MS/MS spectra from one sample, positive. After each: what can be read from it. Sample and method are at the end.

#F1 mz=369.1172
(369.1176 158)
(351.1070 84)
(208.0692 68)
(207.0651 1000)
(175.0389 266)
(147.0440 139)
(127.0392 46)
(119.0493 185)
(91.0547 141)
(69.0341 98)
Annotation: Ion formula C17H21O9+; adduct and structure open. (p = 1.00). RT = 4.8 min.
Annotated peaks: 369.1176 C17H21O9+ precursor; 351.1070 C17H19O8+ (H2O lost); 207.0651 C11H11O4+ (C6H10O5 lost); 175.0389 C10H7O3+ (C7H14O6 lost); 147.0440 C9H7O2+; 127.0392 C6H7O3+; 119.0493 C8H7O+; 91.0547 C7H7+; 69.0341 C4H5O+
Structure candidates for C17H22O10 [M+H-H2O]+, most likely first: COc1cc(C=CC(=O)OC2C(O)C(O)OC(CO)C2O)cc(OC)c1O: 0.06; Sinapoylhexoside, COc1cc(C=CC(=O)OC2OC(CO)C(O)C(O)C2O)cc(OC)c1O: 0.05; COc1cc(C=CC(=O)OCC2OC(O)C(O)C(O)C2O)cc(OC)c1O: 0.04; none of these: 0.85

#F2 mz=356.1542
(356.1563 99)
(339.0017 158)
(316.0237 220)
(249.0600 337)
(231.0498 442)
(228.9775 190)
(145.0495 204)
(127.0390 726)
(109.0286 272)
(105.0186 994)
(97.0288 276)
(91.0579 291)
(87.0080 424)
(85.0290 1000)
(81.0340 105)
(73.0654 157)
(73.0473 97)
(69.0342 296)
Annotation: Ion C13H26NO10+, likely [M+NH4]+ of C13H22O10; structure open. (p = 0.95). RT = 4.7 min.
Annotated peaks: 356.1563 C13H26NO10+ precursor; 145.0495 C6H9O4+; 127.0390 C6H7O3+; 109.0286 C6H5O2+; 105.0186 C3H5O4+; 97.0288 C5H5O2+; 87.0080 C3H3O3+; 85.0290 C4H5O2+; 81.0340 C5H5O+; 73.0654 C4H9O+; 69.0342 C4H5O+

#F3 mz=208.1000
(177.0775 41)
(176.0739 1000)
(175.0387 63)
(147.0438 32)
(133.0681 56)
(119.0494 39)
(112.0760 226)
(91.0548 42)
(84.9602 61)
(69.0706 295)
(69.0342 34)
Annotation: Ion C8H18NO3S+, likely [M+H]+ of C8H17NO3S; structure open. (p = 0.94). RT = 4.8 min.
Annotated peaks: 176.0739 C7H14NO2S+ (CH4O lost); 133.0681 C6H13OS+ (C2H5NO2 lost); 112.0760 C6H10NO+ (C2H8O2S lost); 91.0548 C7H7+ (CH11NO3S lost); 69.0706 C5H9+ (C3H9NO3S lost)

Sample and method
Sample metadata: run type: pooled QC
Title: MetaboLights MTBLS1550 - GNPS Metabolomics analysis identifies metabolites associated with systemic acquired resistance in Arabidopsis
Keywords: GNPS Metabolomics MetaboLights
